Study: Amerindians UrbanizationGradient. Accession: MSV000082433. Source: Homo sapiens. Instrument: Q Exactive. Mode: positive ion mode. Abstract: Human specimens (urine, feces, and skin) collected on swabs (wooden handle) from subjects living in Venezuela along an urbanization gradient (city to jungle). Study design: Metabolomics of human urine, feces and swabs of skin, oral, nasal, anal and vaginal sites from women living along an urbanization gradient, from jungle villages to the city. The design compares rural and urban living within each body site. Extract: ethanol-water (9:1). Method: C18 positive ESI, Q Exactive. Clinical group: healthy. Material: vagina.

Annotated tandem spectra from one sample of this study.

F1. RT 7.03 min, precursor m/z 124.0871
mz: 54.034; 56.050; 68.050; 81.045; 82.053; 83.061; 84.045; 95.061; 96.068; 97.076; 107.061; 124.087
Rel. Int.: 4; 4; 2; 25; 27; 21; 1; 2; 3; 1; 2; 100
ann: C3H4N+ (C3H6N2 lost); C3H6N+ (C3H4N2 lost); C4H6N+ (C2H4N2 lost); C4H5N2+ (C2H5N lost); -; C4H7N2+ (C2H3N lost); -; C5H7N2+ (CH3N lost); -; C5H9N2+ (HCN lost); C6H7N2+ (NH3 lost); C6H10N3+ precursor
Annotation: Ion formula C6H10N3+; adduct and structure open.

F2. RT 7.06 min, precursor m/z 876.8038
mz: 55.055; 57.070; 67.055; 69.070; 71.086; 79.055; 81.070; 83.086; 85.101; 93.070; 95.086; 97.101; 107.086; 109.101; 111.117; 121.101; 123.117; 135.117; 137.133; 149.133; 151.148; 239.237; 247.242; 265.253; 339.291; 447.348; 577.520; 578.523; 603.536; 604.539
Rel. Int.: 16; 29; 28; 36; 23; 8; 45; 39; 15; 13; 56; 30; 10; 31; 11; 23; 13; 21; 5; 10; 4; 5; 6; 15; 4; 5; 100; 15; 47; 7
ann: C4H7+; C4H9+; C5H7+; C5H9+; C5H11+; C6H7+; C6H9+; C6H11+; C6H13+; C7H9+; C7H11+; C7H13+; C8H11+; C8H13+; C8H15+; -; C9H15+; C10H15+; C10H17+; C11H17+; C11H19+; C16H31O+; C18H31+; C18H33O+; C21H39O3+; C28H47O4+; C37H69O4+; -; C39H71O4+; -
Annotation: Level 3: TG 52:2 | C55H102O6 | [M+NH4]+.

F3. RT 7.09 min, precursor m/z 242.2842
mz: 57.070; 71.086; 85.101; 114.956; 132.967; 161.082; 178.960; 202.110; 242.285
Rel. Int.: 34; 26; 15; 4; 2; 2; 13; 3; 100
ann: C4H9+; C5H11+; C6H13+; -; -; -; -; -; C16H36N+ precursor
Annotation: Ion formula C16H36N+; adduct and structure open. Likely class: Organonitrogen compounds.

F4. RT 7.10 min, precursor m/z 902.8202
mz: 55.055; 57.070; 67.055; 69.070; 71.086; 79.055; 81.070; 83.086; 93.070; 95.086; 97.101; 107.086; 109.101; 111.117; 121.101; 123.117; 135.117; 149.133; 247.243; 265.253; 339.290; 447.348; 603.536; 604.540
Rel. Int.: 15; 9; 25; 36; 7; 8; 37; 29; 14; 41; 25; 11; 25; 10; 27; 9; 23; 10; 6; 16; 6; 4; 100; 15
ann: C4H7+; C4H9+; C5H7+; C5H9+; C5H11+; C6H7+; C6H9+; C6H11+; C7H9+; C7H11+; C7H13+; C8H11+; C8H13+; C8H15+; -; C9H15+; C10H15+; C11H17+; C18H31+; C18H33O+; C21H39O3+; C28H47O4+; C39H71O4+; -
Annotation: [M+NH4]+ of TG 54:3, C57H104O6 (rule-based lipid annotation).

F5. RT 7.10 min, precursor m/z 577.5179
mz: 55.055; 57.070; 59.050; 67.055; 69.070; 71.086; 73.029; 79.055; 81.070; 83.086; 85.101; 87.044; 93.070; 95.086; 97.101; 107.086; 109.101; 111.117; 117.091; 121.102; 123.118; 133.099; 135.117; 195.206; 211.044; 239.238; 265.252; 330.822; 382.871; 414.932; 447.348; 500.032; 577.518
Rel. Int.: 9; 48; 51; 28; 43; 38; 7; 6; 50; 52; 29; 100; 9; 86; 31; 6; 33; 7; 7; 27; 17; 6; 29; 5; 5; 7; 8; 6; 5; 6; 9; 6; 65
ann: C4H7+; C4H9+; C3H7O+; C5H7+; C5H9+; C5H11+; C3H5O2+; C6H7+; C6H9+; C6H11+; C6H13+; C4H7O2+; C7H9+; C7H11+; C7H13+; C8H11+; C8H13+; C8H15+; C6H13O2+; -; C9H15+; -; C10H15+; -; -; C16H31O+; C18H33O+; -; -; -; -; -; C37H69O4+ precursor
Annotation: Ion formula probably C37H69O4+.
